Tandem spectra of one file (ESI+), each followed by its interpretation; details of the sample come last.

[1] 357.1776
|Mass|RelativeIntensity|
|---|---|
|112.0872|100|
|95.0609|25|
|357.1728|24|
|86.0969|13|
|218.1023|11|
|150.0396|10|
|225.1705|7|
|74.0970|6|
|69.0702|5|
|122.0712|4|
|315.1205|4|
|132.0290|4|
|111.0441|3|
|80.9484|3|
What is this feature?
C15H25N4O6+; most likely C15H24N4O6 as [M+H]+. No structure assigned. RT = 1.0 min.
Peak assignments: 69.0702 = C5H9+; 74.0970 = C4H12N+; 86.0969 = C5H12N+; 95.0609 = C5H7N2+; 112.0872 = C5H10N3+; 122.0712 = C6H8N3+; 150.0396 = C4H8NO5+; 218.1023 = C9H16NO5+
Candidates for C15H24N4O6 [M+H]+, with the chance of each: CCC(C)C(NC(=O)C(O)C(O)C(=O)O)C(=O)NCCc1cnc[nH]1 (in silico) 0.15; not listed 0.85

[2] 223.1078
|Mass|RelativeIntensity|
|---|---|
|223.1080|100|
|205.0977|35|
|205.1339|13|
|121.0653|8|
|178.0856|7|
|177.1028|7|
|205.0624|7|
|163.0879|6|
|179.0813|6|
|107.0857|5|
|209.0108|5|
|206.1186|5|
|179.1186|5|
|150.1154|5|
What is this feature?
The ion is C11H15N2O3+. RT = 1.4 min.
Peak assignments: 107.0857 = C8H11+; 121.0653 = C8H9O+; 150.1154 = C9H14N2+•; 163.0879 = C9H11N2O+; 177.1028 = C10H13N2O+; 179.0813 = C9H11N2O2+; 179.1186 = C10H15N2O+; 205.0977 = C11H13N2O2+; 223.1080 = C11H15N2O3+ precursor

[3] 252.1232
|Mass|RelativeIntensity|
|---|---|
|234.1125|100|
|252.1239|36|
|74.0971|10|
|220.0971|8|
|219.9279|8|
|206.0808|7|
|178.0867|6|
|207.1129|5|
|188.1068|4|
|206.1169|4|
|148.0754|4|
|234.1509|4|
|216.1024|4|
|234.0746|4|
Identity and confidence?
C13H18NO4+; most likely C13H17NO4 as [M+H]+. No structure assigned. RT = 1.6 min.
Peak assignments: 74.0971 = C4H12N+; 148.0754 = C9H10NO+; 178.0867 = C10H12NO2+; 188.1068 = C12H14NO+; 206.0808 = C11H12NO3+; 220.0971 = C12H14NO3+; 234.1125 = C13H16NO3+; 252.1239 = C13H18NO4+ precursor

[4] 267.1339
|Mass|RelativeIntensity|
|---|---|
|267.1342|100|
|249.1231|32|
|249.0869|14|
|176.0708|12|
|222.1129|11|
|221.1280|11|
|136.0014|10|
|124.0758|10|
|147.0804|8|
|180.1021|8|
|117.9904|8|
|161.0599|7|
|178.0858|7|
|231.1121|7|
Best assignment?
The ion is C13H19N2O4+. RT = 1.7 min.
Peak assignments: 124.0758 = C7H10NO+; 147.0804 = C10H11O+; 161.0599 = C10H9O2+; 176.0708 = C10H10NO2+; 178.0858 = C10H12NO2+; 180.1021 = C10H14NO2+; 222.1129 = C12H16NO3+; 249.1231 = C13H17N2O3+; 267.1342 = C13H19N2O4+ precursor

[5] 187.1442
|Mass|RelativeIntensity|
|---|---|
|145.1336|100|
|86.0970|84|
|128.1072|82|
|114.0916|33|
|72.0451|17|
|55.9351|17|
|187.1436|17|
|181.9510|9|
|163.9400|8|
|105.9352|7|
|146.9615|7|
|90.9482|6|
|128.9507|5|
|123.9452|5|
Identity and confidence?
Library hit: N-(5-acetamidopentyl)acetamide; C9H18N2O2; [M+H]+; CC(=O)NCCCCCNC(C)=O. Compound class: Organic acids and derivatives / Carboxylic acids and derivatives. RT = 1.7 min.
Peak assignments: 72.0451 = C3H6NO+; 86.0970 = C5H12N+; 114.0916 = C6H12NO+ (piece *CCCCNC(C)=O); 128.1072 = C7H14NO+ (piece *CCCCCNC(C)=O); 145.1336 = C7H17N2O+; 187.1436 = C9H19N2O2+ precursor

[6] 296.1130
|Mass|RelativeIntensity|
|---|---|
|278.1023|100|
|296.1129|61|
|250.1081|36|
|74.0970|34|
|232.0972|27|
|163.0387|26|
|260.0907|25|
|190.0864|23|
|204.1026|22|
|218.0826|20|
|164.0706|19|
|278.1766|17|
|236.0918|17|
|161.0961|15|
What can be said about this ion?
C14H18NO6+; most likely C14H17NO6 as [M+H]+. No structure assigned. RT = 2.3 min.
Peak assignments: 74.0970 = C4H12N+; 161.0961 = C11H13O+; 163.0387 = C9H7O3+; 164.0706 = C9H10NO2+; 190.0864 = C11H12NO2+; 204.1026 = C12H14NO2+; 218.0826 = C12H12NO3+; 232.0972 = C13H14NO3+; 236.0918 = C12H14NO4+; 250.1081 = C13H16NO4+; 278.1023 = C14H16NO5+; 296.1129 = C14H18NO6+ precursor

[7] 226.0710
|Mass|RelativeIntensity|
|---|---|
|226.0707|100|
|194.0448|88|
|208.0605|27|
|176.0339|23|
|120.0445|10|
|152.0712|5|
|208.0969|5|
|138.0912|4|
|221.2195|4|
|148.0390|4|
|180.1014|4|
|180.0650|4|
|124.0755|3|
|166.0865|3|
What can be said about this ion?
C10H12NO5+; most likely C10H11NO5 as [M+H]+. No structure assigned. RT = 2.3 min.
Peak assignments: 120.0445 = C7H6NO+; 138.0912 = C8H12NO+; 148.0390 = C8H6NO2+; 152.0712 = C8H10NO2+; 176.0339 = C9H6NO3+; 194.0448 = C9H8NO4+; 208.0605 = C10H10NO4+; 226.0707 = C10H12NO5+ precursor

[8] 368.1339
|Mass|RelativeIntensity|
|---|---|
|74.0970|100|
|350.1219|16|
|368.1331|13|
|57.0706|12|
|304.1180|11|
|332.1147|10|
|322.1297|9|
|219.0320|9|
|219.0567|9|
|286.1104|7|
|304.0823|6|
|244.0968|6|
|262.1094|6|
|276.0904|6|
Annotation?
The ion is C17H22NO8+. RT = 2.4 min.
Peak assignments: 57.0706 = C4H9+; 74.0970 = C4H12N+; 244.0968 = C14H14NO3+; 304.0823 = C15H14NO6+; 304.1180 = C16H18NO5+; 322.1297 = C16H20NO6+; 332.1147 = C17H18NO6+; 368.1331 = C17H22NO8+ precursor

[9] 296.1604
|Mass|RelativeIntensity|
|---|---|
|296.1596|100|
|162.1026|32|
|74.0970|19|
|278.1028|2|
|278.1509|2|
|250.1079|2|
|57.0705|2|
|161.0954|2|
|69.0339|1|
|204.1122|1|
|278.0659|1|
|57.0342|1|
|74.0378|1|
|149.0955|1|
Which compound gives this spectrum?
Ion formula probably C14H22N3O4+. This ion alone may not settle the call. RT = 2.4 min.
Peak assignments: 57.0705 = C4H9+; 69.0339 = C4H5O+; 74.0970 = C4H12N+; 162.1026 = C9H12N3+; 250.1079 = C13H16NO4+; 278.1509 = C14H20N3O3+; 296.1596 = C14H22N3O4+ precursor

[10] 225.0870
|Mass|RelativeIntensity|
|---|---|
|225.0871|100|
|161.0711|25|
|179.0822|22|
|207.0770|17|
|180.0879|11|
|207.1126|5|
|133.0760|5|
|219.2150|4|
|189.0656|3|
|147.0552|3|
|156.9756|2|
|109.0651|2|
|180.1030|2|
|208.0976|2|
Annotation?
The ion is C10H13N2O4+. RT = 2.4 min.
Peak assignments: 109.0651 = C7H9O+; 133.0760 = C8H9N2+; 147.0552 = C8H7N2O+; 161.0711 = C9H9N2O+; 179.0822 = C9H11N2O2+; 189.0656 = C10H9N2O2+; 207.0770 = C10H11N2O3+; 225.0871 = C10H13N2O4+ precursor
Candidates for C10H12N2O4 [M+H]+, with the chance of each: 3-[5-(2-carboxyethyl)pyrazin-2-yl]propanoic acid, O=C(O)CCc1cnc(CCC(=O)O)cn1 0.20; not listed 0.80

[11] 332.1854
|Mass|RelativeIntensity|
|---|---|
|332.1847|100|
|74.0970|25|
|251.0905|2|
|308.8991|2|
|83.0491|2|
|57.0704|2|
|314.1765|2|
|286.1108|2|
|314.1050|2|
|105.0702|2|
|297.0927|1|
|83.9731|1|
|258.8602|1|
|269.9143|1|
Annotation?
The ion is C19H26NO4+. RT = 2.4 min.
Peak assignments: 57.0704 = C4H9+; 74.0970 = C4H12N+; 83.0491 = C5H7O+; 105.0702 = C8H9+; 314.1765 = C19H24NO3+; 332.1847 = C19H26NO4+ precursor

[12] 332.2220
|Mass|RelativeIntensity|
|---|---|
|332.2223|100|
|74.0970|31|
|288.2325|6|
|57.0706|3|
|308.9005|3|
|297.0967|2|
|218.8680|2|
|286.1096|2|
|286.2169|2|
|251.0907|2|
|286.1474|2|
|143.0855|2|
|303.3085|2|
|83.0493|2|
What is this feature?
The ion is C20H30NO3+. RT = 2.8 min.
Peak assignments: 57.0706 = C4H9+; 74.0970 = C4H12N+; 83.0493 = C5H7O+; 143.0855 = C11H11+; 286.2169 = C19H28NO+; 288.2325 = C19H30NO+; 332.2223 = C20H30NO3+ precursor

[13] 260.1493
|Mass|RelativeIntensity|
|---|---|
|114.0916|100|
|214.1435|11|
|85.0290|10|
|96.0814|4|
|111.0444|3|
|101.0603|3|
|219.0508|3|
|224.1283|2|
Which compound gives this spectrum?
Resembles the [M+H]+ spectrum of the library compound (CCCCC(=O)NCCCCCC(=O)O, m/z 216.1594); the precursor differs by +CO2. Ion C12H22NO5+, neutral C12H21NO5. Reads as a carboxyl group added. Treat the relationship as a lead only. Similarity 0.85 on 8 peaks. RT = 3.0 min.
Peak assignments: 85.0290 = C4H5O2+; 96.0814 = C6H10N+; 101.0603 = C5H9O2+; 111.0444 = C6H7O2+; 114.0916 = C6H12NO+

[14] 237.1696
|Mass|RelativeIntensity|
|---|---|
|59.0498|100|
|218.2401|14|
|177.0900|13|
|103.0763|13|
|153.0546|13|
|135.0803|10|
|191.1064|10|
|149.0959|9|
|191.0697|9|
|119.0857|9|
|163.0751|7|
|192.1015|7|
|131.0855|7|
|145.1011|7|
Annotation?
C11H25O5+; most likely C11H24O5 as [M+H]+. No structure assigned. Class: Organooxygen compounds. RT = 3.1 min.
Peak assignments: 59.0498 = C3H7O+; 103.0763 = C5H11O2+; 119.0857 = C9H11+; 135.0803 = C9H11O+; 149.0959 = C10H13O+

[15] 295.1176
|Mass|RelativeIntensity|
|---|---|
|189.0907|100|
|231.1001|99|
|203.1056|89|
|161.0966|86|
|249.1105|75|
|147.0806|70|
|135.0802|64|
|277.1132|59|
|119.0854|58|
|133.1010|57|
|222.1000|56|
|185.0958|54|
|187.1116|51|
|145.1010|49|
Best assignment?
C15H19O6+; most likely C15H18O6 as [M+H]+. No structure assigned. RT = 3.2 min.
Peak assignments: 119.0854 = C9H11+; 133.1010 = C10H13+; 135.0802 = C9H11O+; 145.1010 = C11H13+; 147.0806 = C10H11O+; 161.0966 = C11H13O+; 185.0958 = C13H13O+; 187.1116 = C13H15O+; 189.0907 = C12H13O2+

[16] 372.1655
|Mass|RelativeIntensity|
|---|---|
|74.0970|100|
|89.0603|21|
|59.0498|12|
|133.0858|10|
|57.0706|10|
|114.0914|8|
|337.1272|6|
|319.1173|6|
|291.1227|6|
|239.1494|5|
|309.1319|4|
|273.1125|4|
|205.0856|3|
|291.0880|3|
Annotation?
The ion is C17H26NO8+. RT = 3.5 min.
Peak assignments: 57.0706 = C4H9+; 59.0498 = C3H7O+; 89.0603 = C4H9O2+; 133.0858 = C6H13O3+; 273.1125 = C16H17O4+; 291.1227 = C16H19O5+

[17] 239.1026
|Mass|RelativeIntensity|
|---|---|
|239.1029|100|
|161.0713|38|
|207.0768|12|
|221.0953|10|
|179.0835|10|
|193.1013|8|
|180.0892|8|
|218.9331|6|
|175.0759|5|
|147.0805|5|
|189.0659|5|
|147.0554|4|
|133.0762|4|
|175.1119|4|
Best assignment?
C11H15N2O4+; most likely C11H14N2O4 as [M+H]+. No structure assigned. RT = 3.5 min.
Peak assignments: 133.0762 = C8H9N2+; 147.0554 = C8H7N2O+; 147.0805 = C10H11O+; 161.0713 = C9H9N2O+; 180.0892 = C9H12N2O2+•; 189.0659 = C10H9N2O2+; 207.0768 = C10H11N2O3+; 239.1029 = C11H15N2O4+ precursor
Candidates for C11H14N2O4 [M+H]+, with the chance of each: 3-[5-(3-methoxy-3-oxopropyl)pyrazin-2-yl]propanoic acid, COC(=O)CCc1cnc(CCC(=O)O)cn1 0.17; not listed 0.83

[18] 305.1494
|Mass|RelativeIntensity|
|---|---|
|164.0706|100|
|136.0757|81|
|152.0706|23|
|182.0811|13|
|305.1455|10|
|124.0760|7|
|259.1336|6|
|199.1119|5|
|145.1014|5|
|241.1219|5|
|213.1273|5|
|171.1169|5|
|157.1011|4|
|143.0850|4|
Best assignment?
The ion is C16H21N2O4+. RT = 4.1 min.
Peak assignments: 124.0760 = C7H10NO+; 136.0757 = C8H10NO+; 143.0850 = C11H11+; 145.1014 = C11H13+; 152.0706 = C8H10NO2+; 157.1011 = C12H13+; 164.0706 = C9H10NO2+; 171.1169 = C13H15+; 182.0811 = C9H12NO3+; 199.1119 = C14H15O+; 213.1273 = C15H17O+

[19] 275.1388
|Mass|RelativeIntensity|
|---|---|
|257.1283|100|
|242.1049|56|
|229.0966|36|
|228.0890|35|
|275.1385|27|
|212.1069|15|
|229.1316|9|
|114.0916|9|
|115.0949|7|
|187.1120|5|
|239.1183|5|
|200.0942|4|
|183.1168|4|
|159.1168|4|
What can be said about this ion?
C15H19N2O3+; most likely C15H18N2O3 as [M+H]+. No structure assigned. RT = 4.1 min.
Peak assignments: 114.0916 = C6H12NO+; 187.1120 = C13H15O+; 212.1069 = C14H14NO+; 228.0890 = C13H12N2O2+•; 239.1183 = C15H15N2O+; 242.1049 = C14H14N2O2+•; 257.1283 = C15H17N2O2+; 275.1385 = C15H19N2O3+ precursor

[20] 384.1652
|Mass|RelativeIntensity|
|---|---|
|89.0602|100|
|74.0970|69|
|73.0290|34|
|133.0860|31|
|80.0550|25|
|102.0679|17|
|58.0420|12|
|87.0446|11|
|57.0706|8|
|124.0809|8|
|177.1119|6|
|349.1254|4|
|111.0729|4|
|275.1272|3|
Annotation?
The ion is C18H26NO8+. RT = 4.4 min.
Peak assignments: 57.0706 = C4H9+; 73.0290 = C3H5O2+; 87.0446 = C4H7O2+; 89.0602 = C4H9O2+; 133.0860 = C6H13O3+; 177.1119 = C8H17O4+

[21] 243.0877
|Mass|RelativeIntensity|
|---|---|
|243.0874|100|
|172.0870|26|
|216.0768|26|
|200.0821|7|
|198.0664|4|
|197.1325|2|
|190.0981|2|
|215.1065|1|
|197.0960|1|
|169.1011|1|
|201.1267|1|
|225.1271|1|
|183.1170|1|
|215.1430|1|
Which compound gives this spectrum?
[M+H]+ of lumichrome (C12H10N4O2); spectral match. Cc1cc2nc3nc(O)nc(O)c3nc2cc1C. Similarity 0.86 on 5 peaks. RT = 4.6 min.
Peak assignments: 172.0870 = C10H10N3+; 198.0664 = C11H8N3O+; 200.0821 = C11H10N3O+; 216.0768 = C11H10N3O2+; 243.0874 = C12H11N4O2+ precursor

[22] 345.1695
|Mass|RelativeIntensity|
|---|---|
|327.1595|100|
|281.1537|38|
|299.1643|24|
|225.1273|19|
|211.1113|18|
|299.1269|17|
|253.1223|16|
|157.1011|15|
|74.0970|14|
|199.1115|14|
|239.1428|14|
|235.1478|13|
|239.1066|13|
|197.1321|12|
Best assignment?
The ion is C20H25O5+. RT = 5.0 min.
Peak assignments: 157.1011 = C12H13+; 197.1321 = C15H17+; 199.1115 = C14H15O+; 211.1113 = C15H15O+; 225.1273 = C16H17O+; 235.1478 = C18H19+; 239.1066 = C16H15O2+; 239.1428 = C17H19O+; 253.1223 = C17H17O2+; 281.1537 = C19H21O2+; 299.1643 = C19H23O3+; 327.1595 = C20H23O4+

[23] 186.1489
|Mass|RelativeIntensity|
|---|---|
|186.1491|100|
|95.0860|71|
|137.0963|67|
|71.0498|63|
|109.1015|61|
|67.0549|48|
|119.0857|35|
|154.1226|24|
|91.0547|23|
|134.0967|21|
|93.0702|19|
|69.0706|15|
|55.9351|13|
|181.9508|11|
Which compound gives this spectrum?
C10H20NO2+; most likely C10H19NO2 as [M+H]+. No structure assigned. RT = 5.0 min.
Peak assignments: 67.0549 = C5H7+; 69.0706 = C5H9+; 71.0498 = C4H7O+; 91.0547 = C7H7+; 93.0702 = C7H9+; 95.0860 = C7H11+; 109.1015 = C8H13+; 119.0857 = C9H11+; 134.0967 = C9H12N+; 137.0963 = C9H13O+; 154.1226 = C9H16NO+; 186.1491 = C10H20NO2+ precursor

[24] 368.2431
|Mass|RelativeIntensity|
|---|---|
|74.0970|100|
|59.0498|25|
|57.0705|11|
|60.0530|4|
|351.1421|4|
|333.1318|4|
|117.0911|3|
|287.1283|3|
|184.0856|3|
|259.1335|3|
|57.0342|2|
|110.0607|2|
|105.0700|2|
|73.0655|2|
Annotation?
The ion is C20H34NO5+. RT = 5.3 min.
Peak assignments: 57.0705 = C4H9+; 59.0498 = C3H7O+; 74.0970 = C4H12N+

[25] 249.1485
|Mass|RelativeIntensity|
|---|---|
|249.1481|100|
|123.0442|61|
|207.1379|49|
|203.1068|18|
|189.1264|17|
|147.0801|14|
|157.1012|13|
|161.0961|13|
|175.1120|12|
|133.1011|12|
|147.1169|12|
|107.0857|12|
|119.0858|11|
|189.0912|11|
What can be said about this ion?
C15H21O3+; most likely C15H20O3 as [M+H]+. No structure assigned. RT = 5.9 min.
Peak assignments: 107.0857 = C8H11+; 119.0858 = C9H11+; 123.0442 = C7H7O2+; 133.1011 = C10H13+; 147.0801 = C10H11O+; 147.1169 = C11H15+; 157.1012 = C12H13+; 161.0961 = C11H13O+; 175.1120 = C12H15O+; 189.0912 = C12H13O2+; 203.1068 = C13H15O2+; 207.1379 = C13H19O2+; 249.1481 = C15H21O3+ precursor

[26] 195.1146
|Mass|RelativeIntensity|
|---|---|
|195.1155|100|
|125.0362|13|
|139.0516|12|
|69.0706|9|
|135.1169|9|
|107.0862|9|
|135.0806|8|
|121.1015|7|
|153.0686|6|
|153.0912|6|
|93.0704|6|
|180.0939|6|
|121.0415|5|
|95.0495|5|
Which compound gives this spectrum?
C8H20O3P+; most likely C8H19O3P as [M+H]+. No structure assigned. RT = 6.3 min.
Peak assignments: 69.0706 = C5H9+; 93.0704 = C7H9+; 107.0862 = C8H11+; 125.0362 = C3H10O3P+; 139.0516 = C4H12O3P+; 153.0686 = C5H14O3P+; 195.1155 = C8H20O3P+ precursor
Candidates for C8H19O3P [M+H]+, with the chance of each: Octylphosphonic acid, CCCCCCCCP(=O)(O)O 0.27; not listed 0.73

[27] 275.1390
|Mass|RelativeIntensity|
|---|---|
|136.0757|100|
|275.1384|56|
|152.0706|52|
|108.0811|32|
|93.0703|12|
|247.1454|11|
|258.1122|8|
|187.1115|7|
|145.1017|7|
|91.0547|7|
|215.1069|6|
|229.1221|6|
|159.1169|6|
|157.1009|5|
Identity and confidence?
C15H19N2O3+; most likely C15H18N2O3 as [M+H]+. No structure assigned. RT = 6.4 min.
Peak assignments: 91.0547 = C7H7+; 93.0703 = C7H9+; 108.0811 = C7H10N+; 136.0757 = C8H10NO+; 145.1017 = C11H13+; 152.0706 = C8H10NO2+; 157.1009 = C12H13+; 159.1169 = C12H15+; 187.1115 = C13H15O+; 215.1069 = C14H15O2+; 247.1454 = C14H19N2O2+; 275.1384 = C15H19N2O3+ precursor

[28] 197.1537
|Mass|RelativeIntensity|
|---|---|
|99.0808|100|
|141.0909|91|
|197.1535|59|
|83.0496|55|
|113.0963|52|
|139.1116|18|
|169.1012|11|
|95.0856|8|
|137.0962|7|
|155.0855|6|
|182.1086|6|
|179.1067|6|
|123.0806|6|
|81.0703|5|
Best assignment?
The ion is C12H21O2+. RT = 6.4 min.
Peak assignments: 81.0703 = C6H9+; 83.0496 = C5H7O+; 95.0856 = C7H11+; 99.0808 = C6H11O+; 113.0963 = C7H13O+; 123.0806 = C8H11O+; 137.0962 = C9H13O+; 139.1116 = C9H15O+; 141.0909 = C8H13O2+; 197.1535 = C12H21O2+ precursor

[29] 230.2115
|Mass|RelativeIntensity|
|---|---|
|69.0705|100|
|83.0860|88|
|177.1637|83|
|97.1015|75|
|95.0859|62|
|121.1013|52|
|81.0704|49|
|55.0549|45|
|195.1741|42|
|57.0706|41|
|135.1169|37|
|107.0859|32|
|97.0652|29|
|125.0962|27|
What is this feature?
The ion is C13H28NO2+. Class: Fatty Acyls. RT = 6.9 min.
Peak assignments: 55.0549 = C4H7+; 57.0706 = C4H9+; 69.0705 = C5H9+; 81.0704 = C6H9+; 83.0860 = C6H11+; 95.0859 = C7H11+; 97.0652 = C6H9O+; 97.1015 = C7H13+; 107.0859 = C8H11+; 121.1013 = C9H13+; 125.0962 = C8H13O+; 135.1169 = C10H15+; 177.1637 = C13H21+; 195.1741 = C13H23O+

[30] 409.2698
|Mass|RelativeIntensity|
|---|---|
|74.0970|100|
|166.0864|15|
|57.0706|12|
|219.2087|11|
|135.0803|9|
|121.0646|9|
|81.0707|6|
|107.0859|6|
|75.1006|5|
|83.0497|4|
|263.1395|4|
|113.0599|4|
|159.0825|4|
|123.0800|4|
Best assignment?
The ion is C22H37N2O5+. This ion alone may not settle the call. RT = 7.0 min.
Peak assignments: 57.0706 = C4H9+; 74.0970 = C4H12N+; 81.0707 = C6H9+; 83.0497 = C5H7O+; 107.0859 = C8H11+; 121.0646 = C8H9O+; 135.0803 = C9H11O+; 166.0864 = C9H12NO2+; 263.1395 = C14H19N2O3+

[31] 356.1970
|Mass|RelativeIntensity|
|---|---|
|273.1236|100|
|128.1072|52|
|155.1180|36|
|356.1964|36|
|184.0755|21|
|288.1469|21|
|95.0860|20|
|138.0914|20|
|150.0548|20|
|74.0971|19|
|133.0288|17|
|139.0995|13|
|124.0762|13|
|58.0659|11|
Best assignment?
Ion formula probably C20H26N3O3+. RT = 7.1 min.
Peak assignments: 58.0659 = C3H8N+; 74.0971 = C4H12N+; 95.0860 = C7H11+; 124.0762 = C7H10NO+; 128.1072 = C7H14NO+; 133.0288 = C8H5O2+; 138.0914 = C8H12NO+; 150.0548 = C8H8NO2+; 155.1180 = C8H15N2O+; 184.0755 = C12H10NO+; 273.1236 = C15H17N2O3+; 288.1469 = C16H20N2O3+•; 356.1964 = C20H26N3O3+ precursor

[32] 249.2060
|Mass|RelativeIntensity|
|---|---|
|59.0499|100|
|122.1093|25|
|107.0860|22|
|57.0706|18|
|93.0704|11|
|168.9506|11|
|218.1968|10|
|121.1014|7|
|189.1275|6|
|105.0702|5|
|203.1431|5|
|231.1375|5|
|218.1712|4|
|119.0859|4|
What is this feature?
C13H29O4+; most likely C13H28O4 as [M+H]+. No structure assigned. RT = 7.1 min.
Peak assignments: 57.0706 = C4H9+; 59.0499 = C3H7O+; 93.0704 = C7H9+; 105.0702 = C8H9+; 107.0860 = C8H11+; 121.1014 = C9H13+

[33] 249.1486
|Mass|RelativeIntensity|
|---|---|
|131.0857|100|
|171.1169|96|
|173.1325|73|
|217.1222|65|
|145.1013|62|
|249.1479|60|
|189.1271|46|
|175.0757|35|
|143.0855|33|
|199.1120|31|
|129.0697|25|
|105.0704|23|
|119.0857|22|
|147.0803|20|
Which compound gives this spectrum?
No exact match. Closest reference: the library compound, COC(=O)C1=CC(O)C23OOC1CC2(C)CCC3C(C)C ([M+H-2H2O]+ 261.1485), shifted by -12.0000 (-C). That gives C15H21O3+. The scaffold is a hypothesis. RT = 7.5 min.
Peak assignments: 105.0704 = C8H9+; 119.0857 = C9H11+; 131.0857 = C10H11+; 143.0855 = C11H11+; 145.1013 = C11H13+; 147.0803 = C10H11O+; 171.1169 = C13H15+; 173.1325 = C13H17+; 175.0757 = C11H11O2+; 189.1271 = C13H17O+; 199.1120 = C14H15O+; 217.1222 = C14H17O2+; 249.1479 = C15H21O3+ precursor

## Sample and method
Source given for the study: environmental samples
Mass spectrometer: Q Exactive
Preparation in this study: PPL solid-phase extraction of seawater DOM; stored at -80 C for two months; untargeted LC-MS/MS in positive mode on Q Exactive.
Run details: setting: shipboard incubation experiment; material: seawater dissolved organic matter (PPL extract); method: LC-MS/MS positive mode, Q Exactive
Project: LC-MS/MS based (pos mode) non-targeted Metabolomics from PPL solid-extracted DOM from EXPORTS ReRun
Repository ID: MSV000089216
